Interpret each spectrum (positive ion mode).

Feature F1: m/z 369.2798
369.280; 9999 (C25H37O2+ precursor)
295.244; 1853 (C22H31+)
239.182; 1887 (C18H23+)
227.179; 2407 (C17H23+)
213.165; 3340 (C16H21+)
211.148; 2014 (C16H19+)
199.151; 4267
197.133; 2351 (C15H17+)
185.134; 3508 (C14H17+)
175.150; 2134 (C13H19+)
173.131; 2939
171.119; 2954 (C13H15+)
163.114; 2175 (C11H15O+)
161.133; 5927 (C12H17+)
159.117; 7485 (C12H15+)
147.117; 3530 (C11H15+)
145.102; 3564 (C11H13+)
135.119; 4155
133.101; 4665 (C10H13+)
131.086; 2983 (C10H11+)
123.082; 1971 (C8H11O+)
121.102; 3523 (C9H13+)
119.087; 3650 (C9H11+)
117.070; 1950 (C9H9+)
107.086; 1825 (C8H11+)
105.070; 3220 (C8H9+)
95.086; 2392 (C7H11+)
81.071; 1838 (C6H9+)
Interpretation: Ion formula C25H37O2+; adduct and structure open. Class: Steroids and steroid derivatives. Confidence 1.00. RT = 5.6 min

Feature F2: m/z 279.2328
279.234; 1322 (C18H31O2+ precursor)
261.221; 1439 (C18H29O+)
175.148; 967 (C13H19+)
163.112; 937 (C11H15O+)
161.133; 1625 (C12H17+)
159.118; 971
149.133; 1598 (C11H17+)
147.117; 2401 (C11H15+)
145.101; 1824 (C11H13+)
137.133; 1015 (C10H17+)
135.118; 2646 (C10H15+)
135.082; 1079 (C9H11O+)
133.101; 2040 (C10H13+)
131.087; 2202 (C10H11+)
123.117; 1888 (C9H15+)
123.081; 1531 (C8H11O+)
121.102; 4875 (C9H13+)
119.086; 2181 (C9H11+)
109.102; 4370 (C8H13+)
107.087; 3325 (C8H11+)
105.071; 2373 (C8H9+)
97.065; 1483 (C6H9O+)
95.086; 9999 (C7H11+)
93.071; 4006 (C7H9+)
91.056; 1207 (C7H7+)
81.071; 5497 (C6H9+)
79.055; 1972 (C6H7+)
67.055; 2363 (C5H7+)
Interpretation: Ion formula C18H31O2+; adduct and structure open. Confidence 1.00. RT = 5.7 min

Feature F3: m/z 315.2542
279.232; 1340 (C18H31O2+)
261.221; 1792 (C18H29O+)
173.132; 969 (C13H17+)
161.133; 1761 (C12H17+)
159.117; 1035 (C12H15+)
155.106; 1877 (C9H15O2+)
149.134; 1672 (C11H17+)
147.117; 1943 (C11H15+)
145.103; 1478 (C11H13+)
135.117; 3098 (C10H15+)
133.102; 2184 (C10H13+)
131.087; 1514 (C10H11+)
123.117; 1964 (C9H15+)
121.102; 3576 (C9H13+)
119.086; 2016 (C9H11+)
111.081; 775 (C7H11O+)
109.102; 6503 (C8H13+)
107.086; 2610 (C8H11+)
105.071; 1921 (C8H9+)
97.065; 766 (C6H9O+)
95.087; 9999 (C7H11+)
93.071; 3103 (C7H9+)
91.056; 1440 (C7H7+)
83.087; 939 (C6H11+)
81.071; 6874 (C6H9+)
79.055; 1819 (C6H7+)
69.071; 770 (C5H9+)
67.056; 1743
Interpretation: Ion C18H35O4+, likely [M+H]+ of C18H34O4; structure open. Confidence 0.90. RT = 5.7 min.
Chance of each structure for C18H34O4 [M+H]+: 18-hydroxy-(9,10)-epoxy-octadecanoate, O=C(O)CCCCCCCC1OC1CCCCCCCCO 0.11; none of these 0.89

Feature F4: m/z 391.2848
373.275; 648 (C24H37O3+)
356.267; 1210
355.264; 5209 (C24H35O2+)
337.253; 2147 (C24H33O+)
327.269; 578 (C23H35O+)
319.243; 887 (C24H31+)
310.262; 2373
309.258; 9999 (C23H33+)
245.155; 829 (C16H21O2+)
227.180; 963 (C17H23+)
227.144; 696
215.180; 1985 (C16H23+)
213.165; 1623 (C16H21+)
201.164; 1601 (C15H21+)
199.149; 2189 (C15H19+)
187.149; 695 (C14H19+)
185.133; 677 (C14H17+)
173.133; 662 (C13H17+)
161.133; 964 (C12H17+)
159.118; 1228 (C12H15+)
149.133; 2030 (C11H17+)
147.118; 1416 (C11H15+)
145.102; 5190 (C11H13+)
133.102; 803 (C10H13+)
121.102; 604 (C9H13+)
119.087; 785 (C9H11+)
107.087; 781 (C8H11+)
105.071; 699 (C8H9+)
Interpretation: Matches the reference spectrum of 12-Ketolithocholic acid. Formula C24H38O4, ion [M+H]+, structure CC(CCC(=O)O)C1CCC2C3CCC4CC(O)CCC4(C)C3CC(=O)C12C. RT = 5.7 min

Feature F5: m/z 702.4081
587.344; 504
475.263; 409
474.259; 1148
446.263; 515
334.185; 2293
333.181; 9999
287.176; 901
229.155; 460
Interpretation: No confident match or formula. RT = 5.9 min

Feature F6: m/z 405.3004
387.291; 2717 (C25H39O3+)
370.282; 2457
369.279; 9999 (C25H37O2+)
355.263; 2336 (C24H35O2+)
337.253; 3733 (C24H33O+)
319.244; 1369 (C24H31+)
227.181; 1794 (C17H23+)
213.164; 2905 (C16H21+)
199.148; 3286 (C15H19+)
187.149; 1359 (C14H19+)
185.132; 1760 (C14H17+)
177.128; 1888 (C12H17O+)
175.149; 1719 (C13H19+)
173.134; 3466 (C13H17+)
161.133; 4819 (C12H17+)
160.120; 1606
159.118; 9037 (C12H15+)
149.133; 1946 (C11H17+)
147.117; 3835 (C11H15+)
145.102; 2917 (C11H13+)
135.118; 2038 (C10H15+)
133.102; 3298 (C10H13+)
131.086; 1876 (C10H11+)
121.102; 2099 (C9H13+)
119.087; 1833 (C9H11+)
107.087; 1352 (C8H11+)
105.070; 2130 (C8H9+)
95.087; 1366 (C7H11+)
Interpretation: Ion formula C25H41O4+; adduct and structure open. Class: Steroids and steroid derivatives. Confidence 1.00. RT = 5.9 min

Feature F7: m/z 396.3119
396.310; 7426 (C23H42NO4+ precursor)
379.316; 920
237.103; 518
235.207; 767 (C16H27O+)
209.079; 522
201.168; 505
191.180; 539 (C14H23+)
161.130; 547
161.095; 464
159.119; 1094 (C12H15+)
149.132; 716
147.119; 659
145.102; 613
144.102; 1653 (C7H14NO2+)
133.102; 530 (C10H13+)
123.082; 510 (C8H11O+)
123.041; 543
121.102; 1002 (C9H13+)
119.087; 1263 (C9H11+)
109.103; 1355 (C8H13+)
109.065; 791 (C7H9O+)
105.069; 472 (C8H9+)
95.087; 597 (C7H11+)
93.070; 659 (C7H9+)
86.033; 862
85.029; 9999 (C4H5O2+)
83.089; 832
81.071; 1214 (C6H9+)
Interpretation: Ion formula C23H42NO4+; adduct and structure open. Confidence 1.00. RT = 6.1 min

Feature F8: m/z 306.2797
306.280; 9999 (C20H36NO+ precursor)
251.108; 203
245.214; 208 (C17H27N+•)
208.172; 504
175.077; 243
168.138; 206
161.136; 196
145.103; 208 (C11H13+)
137.097; 238 (C9H13O+)
133.104; 206
123.081; 280 (C8H11O+)
121.103; 250 (C9H13+)
119.083; 277
109.069; 192
107.086; 430 (C8H11+)
105.070; 178 (C8H9+)
98.061; 1304 (C5H8NO+)
97.066; 201 (C6H9O+)
95.086; 592 (C7H11+)
93.067; 224
81.073; 367
79.055; 224 (C6H7+)
Interpretation: Ion formula C20H36NO+; adduct and structure open. Confidence 0.91. RT = 6.1 min.
Chance of each structure for C20H35NO [M+H]+: CNC1CCC2C3CCC4CC(O)CCC4(C)C3CCC12C 0.08; Euglenophycin, CCCC=CCCC=CC=CC1CCCC(CCCCO)N1 0.06; Clavepictine B, CCCCCCC=CC=CC1CCCC2CCC(O)C(C)N12 0.03; none of these 0.83

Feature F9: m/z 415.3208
413.266; 1160
398.316; 2746
397.311; 9999 (C27H41O2+)
395.292; 1133
303.234; 2226 (C20H31O2+)
301.215; 1016
289.219; 1821 (C19H29O2+)
287.200; 997 (C19H27O2+)
255.210; 1874 (C19H27+)
227.181; 2106 (C17H23+)
215.181; 1189 (C16H23+)
213.164; 2815 (C16H21+)
199.150; 2095 (C15H19+)
187.149; 1008 (C14H19+)
185.133; 1030 (C14H17+)
173.133; 1369 (C13H17+)
171.116; 997 (C13H15+)
161.132; 1086
159.117; 2971 (C12H15+)
149.098; 1649
147.116; 2396
145.102; 2922 (C11H13+)
135.120; 1664
133.102; 1465 (C10H13+)
121.103; 1214 (C9H13+)
119.087; 2127 (C9H11+)
107.086; 1954 (C8H11+)
105.071; 1523 (C8H9+)
Interpretation: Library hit: trihydroxycholestanoic acid; C27H46O5; [M+H-2H2O]+; CC(CCCC(C)C1CCC2C3C(O)CC4CC(O)CCC4(C)C3CC(O)C12C)C(=O)O. RT = 6.2 min

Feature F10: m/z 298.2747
282.278; 2079
253.195; 2944
211.150; 2600
163.148; 2079 (C12H19+)
161.133; 2829 (C12H17+)
155.085; 3296
149.134; 2790 (C11H17+)
147.117; 3037 (C11H15+)
137.133; 1797 (C10H17+)
135.118; 4848 (C10H15+)
133.103; 4279 (C10H13+)
123.117; 2074 (C9H15+)
121.102; 5258 (C9H13+)
119.087; 4128 (C9H11+)
111.082; 2317 (C7H11O+)
109.102; 6215 (C8H13+)
107.086; 5239 (C8H11+)
105.071; 3967 (C8H9+)
97.102; 3613 (C7H13+)
97.066; 2522 (C6H9O+)
95.086; 9999 (C7H11+)
93.071; 5229 (C7H9+)
91.054; 2326 (C7H7+)
83.086; 4863 (C6H11+)
81.071; 9423 (C6H9+)
79.056; 1986 (C6H7+)
69.071; 2458 (C5H9+)
67.056; 2405
Interpretation: Ion C18H36NO2+, likely [M+H]+ of C18H35NO2; structure open. Confidence 0.71. RT = 6.2 min

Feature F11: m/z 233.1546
233.154; 9999 (C15H21O2+ precursor)
215.146; 503 (C15H19O+)
191.143; 923 (C13H19O+)
191.107; 373 (C12H15O2+)
175.077; 449 (C11H11O2+)
173.134; 279 (C13H17+)
173.098; 696 (C12H13O+)
164.082; 570
163.112; 360 (C11H15O+)
163.076; 4948 (C10H11O2+)
161.097; 562 (C11H13O+)
159.081; 584 (C11H11O+)
149.097; 439 (C10H13O+)
145.102; 1340 (C11H13+)
145.066; 1931 (C10H9O+)
143.086; 656 (C11H11+)
135.080; 1053 (C9H11O+)
131.087; 1179 (C10H11+)
130.078; 341
121.103; 315 (C9H13+)
121.065; 644 (C8H9O+)
119.085; 390 (C9H11+)
117.070; 829 (C9H9+)
115.054; 400 (C9H7+)
107.087; 429 (C8H11+)
105.070; 663 (C8H9+)
93.071; 405 (C7H9+)
91.055; 937 (C7H7+)
Interpretation: Ion formula C15H21O2+; adduct and structure open. Confidence 1.00. RT = 6.2 min

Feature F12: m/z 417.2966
399.325; 1030
312.250; 941
284.257; 810
266.249; 2966 (C17H32NO+)
237.223; 3330 (C16H29O+)
209.079; 840 (C6H13N2O6+)
197.080; 2186
183.067; 905 (C9H11O4+)
181.084; 959 (C5H13N2O5+)
163.073; 2060 (C5H11N2O4+)
147.117; 1114 (C11H15+)
145.061; 9999 (C5H9N2O3+)
139.075; 923 (C8H11O2+)
135.117; 1525 (C10H15+)
133.101; 983 (C10H13+)
123.045; 1578 (C7H7O2+)
121.102; 1745 (C9H13+)
119.086; 899 (C9H11+)
116.036; 2484 (C4H6NO3+)
111.117; 1394 (C8H15+)
111.081; 870 (C7H11O+)
109.103; 1471 (C8H13+)
109.065; 1703 (C7H9O+)
107.085; 1155
106.050; 6454 (C3H8NO3+)
99.045; 792 (C5H7O2+)
93.070; 995 (C7H9+)
83.086; 816 (C6H11+)
Interpretation: Ion C21H41N2O6+, likely [M+H]+ of C21H40N2O6; structure open. Confidence 0.94. RT = 6.4 min.
Chance of each structure for C21H40N2O6 [M+H]+: CCCCCCCCCCCCCC(O)CC(=O)NCC(=O)NC(CO)C(=O)O (in silico) 0.12; CC(C)CCCCCCCCCCC(O)CC(=O)NCC(=O)NC(CO)C(=O)O (in silico) 0.06; none of these 0.82

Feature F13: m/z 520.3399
520.339; 1476 (C26H51NO7P+ precursor)
502.329; 462 (C26H49NO6P+)
185.077; 565
184.074; 9999 (C5H15NO4P+)
125.000; 666 (C2H6O4P+)
104.108; 2412 (C5H14NO+)
86.098; 457 (C5H12N+)
Interpretation: Lipid: LPC 18:2 (C26H50NO7P, [M+H]+). RT = 6.4 min

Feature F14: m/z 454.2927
335.184; 768
314.280; 1557
313.274; 5966 (C19H37O3+)
307.150; 789
209.077; 1317
201.165; 1040 (C15H21+)
193.083; 820
185.134; 1132 (C14H17+)
181.081; 845
173.132; 1030
161.133; 963 (C12H17+)
159.118; 1490 (C12H15+)
157.100; 937
155.011; 9999 (C3H8O5P+)
149.095; 933
147.117; 1066 (C11H15+)
145.101; 1614 (C11H13+)
143.108; 942 (C8H15O2+)
137.095; 1014
137.059; 1194
133.101; 1593 (C10H13+)
123.081; 850 (C8H11O+)
123.043; 1188
119.085; 784 (C9H11+)
109.101; 1362 (C8H13+)
107.088; 1040
98.986; 3144
93.072; 779
Interpretation: Lipid: LPE 16:0 (C21H44NO7P, [M+H]+). RT = 6.6 min

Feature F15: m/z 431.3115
428.288; 978
413.300; 1248 (C22H41N2O5+)
397.312; 1355
395.295; 1242 (C22H39N2O4+)
326.266; 1658
298.270; 1332
281.271; 1169
280.266; 3530 (C18H34NO+)
251.238; 1759 (C17H31O+)
234.228; 1012
233.228; 1877 (C17H29+)
179.108; 1344 (C11H15O2+)
165.090; 933
163.072; 1968 (C5H11N2O4+)
159.117; 1214 (C12H15+)
149.093; 928 (C5H13N2O3+)
147.119; 1450
146.065; 1113
145.104; 1293
145.061; 9999 (C5H9N2O3+)
135.119; 1130
123.042; 933
121.101; 1258 (C9H13+)
116.036; 2822 (C4H6NO3+)
113.062; 922
109.104; 1422
106.050; 4523 (C3H8NO3+)
93.069; 1130
Interpretation: Ion C22H43N2O6+, likely [M+H]+ of C22H42N2O6; structure open. Confidence 0.94. RT = 6.6 min.
Chance of each structure for C22H42N2O6 [M+H]+: N-3-hydroxy-13-methyl-hexadecanoyl glycyl-serine, CC(C)CCCCCCCCCCCC(O)CC(=O)NCC(=O)NC(CO)C(=O)O 0.30; CCCC(C)CCCCCCCCCC(O)CC(=O)NCC(=O)NC(CO)C(=O)O 0.04; CCCCCCCCCCCCCCC(O)CC(=O)NCC(=O)NC(CO)C(=O)O (in silico) 0.03; none of these 0.63

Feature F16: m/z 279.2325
173.134; 661
163.146; 452
159.116; 768
149.133; 825 (C11H17+)
147.119; 529
145.102; 1003 (C11H13+)
137.133; 462 (C10H17+)
135.118; 843 (C10H15+)
133.103; 634 (C10H13+)
131.086; 1693 (C10H11+)
123.117; 586 (C9H15+)
123.082; 425 (C8H11O+)
121.102; 1219 (C9H13+)
119.086; 825 (C9H11+)
109.102; 2036 (C8H13+)
107.086; 1182 (C8H11+)
105.070; 737 (C8H9+)
96.089; 816
95.086; 9999 (C7H11+)
93.070; 1553 (C7H9+)
91.055; 1170 (C7H7+)
83.086; 543 (C6H11+)
81.071; 8285 (C6H9+)
79.055; 1770 (C6H7+)
67.055; 4318 (C5H7+)
Interpretation: Ion formula C18H31O2+; adduct and structure open. Class: Fatty Acyls. Confidence 1.00. RT = 6.6 min

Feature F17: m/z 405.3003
369.279; 2204 (C25H37O2+)
356.266; 1218
355.264; 4794 (C24H35O2+)
337.253; 2502 (C24H33O+)
319.242; 1167 (C24H31+)
310.261; 2636
309.258; 9999 (C23H33+)
245.154; 831 (C16H21O2+)
227.181; 1329 (C17H23+)
227.143; 761
215.180; 2571 (C16H23+)
213.164; 2123 (C16H21+)
201.165; 1800 (C15H21+)
199.149; 2519 (C15H19+)
187.149; 980 (C14H19+)
185.133; 832 (C14H17+)
161.134; 1306 (C12H17+)
159.117; 1398 (C12H15+)
149.133; 2323 (C11H17+)
147.117; 1542 (C11H15+)
145.102; 6049 (C11H13+)
133.102; 1248 (C10H13+)
131.086; 803 (C10H11+)
121.102; 856 (C9H13+)
119.086; 993 (C9H11+)
109.102; 736 (C8H13+)
107.086; 1186 (C8H11+)
105.070; 760 (C8H9+)
Interpretation: Level 2: methyl (3alpha)-3-hydroxy-12-oxocholan-24-oate | C25H40O4 | [M+H]+ | C1(O)CCC2(C)C(CCC3C2CC(=O)C2(C)C(C(C)CCC(=O)OC)CCC32)C1. RT = 6.7 min

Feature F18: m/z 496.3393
496.340; 1350 (C24H51NO7P+ precursor)
313.275; 543 (C19H37O3+)
185.077; 541
184.074; 9999 (C5H15NO4P+)
155.011; 662 (C3H8O5P+)
125.001; 728 (C2H6O4P+)
104.108; 2438 (C5H14NO+)
86.097; 472 (C5H12N+)
Interpretation: lysophosphatidylcholine; LPC 16:0; C24H50NO7P; [M+H]+. RT = 6.7 min

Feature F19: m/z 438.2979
438.298; 876 (C21H45NO6P+ precursor)
420.287; 446 (C21H43NO5P+)
364.261; 664 (C18H39NO4P+)
285.298; 698
284.295; 2627 (C18H38NO+)
267.288; 2851
266.285; 9999 (C18H36N+)
155.012; 671 (C3H8O5P+)
Interpretation: [M+H]+ of C21H44NO6P. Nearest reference: LPE O-16:1; the fit is partial. RT = 6.7 min

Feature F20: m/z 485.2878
314.277; 2312
313.274; 9999 (C19H37O3+)
173.021; 435 (C3H10O6P+)
155.011; 1173 (C3H8O5P+)
98.985; 893
Interpretation: [M+H]+ of C22H45O9P. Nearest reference: LPG 16:0; the fit is partial. RT = 6.7 min

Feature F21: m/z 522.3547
522.354; 1721 (C26H53NO7P+ precursor)
185.077; 534
184.074; 9999 (C5H15NO4P+)
125.000; 460 (C2H6O4P+)
104.108; 2365 (C5H14NO+)
86.097; 408 (C5H12N+)
Interpretation: LPC 18:1, C26H52NO7P, [M+H]+; lysophosphatidylcholine by its class-specific fragments. RT = 6.8 min

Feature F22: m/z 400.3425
400.343; 7187 (C23H46NO4+ precursor)
341.269; 1656 (C20H37O4+)
283.265; 519 (C18H35O2+)
255.119; 434
239.237; 472 (C16H31O+)
195.101; 604 (C11H15O3+)
193.085; 437
183.064; 425
144.103; 1571 (C7H14NO2+)
135.119; 405 (C10H15+)
123.042; 569
107.086; 405 (C8H11+)
86.031; 463
85.029; 9999 (C4H5O2+)
Interpretation: Lipid: CAR 16:0 (C23H45NO4, [M+H]+). RT = 6.8 min

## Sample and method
Source: Mus musculus
Mass spectrometer: maXis
Preparation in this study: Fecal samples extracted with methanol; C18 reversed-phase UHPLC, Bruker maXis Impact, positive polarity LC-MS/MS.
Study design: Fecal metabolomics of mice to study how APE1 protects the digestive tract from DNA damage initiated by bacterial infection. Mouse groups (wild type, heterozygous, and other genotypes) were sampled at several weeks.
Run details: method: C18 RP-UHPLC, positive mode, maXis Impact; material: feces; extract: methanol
Title: SEED Mouse Fecal
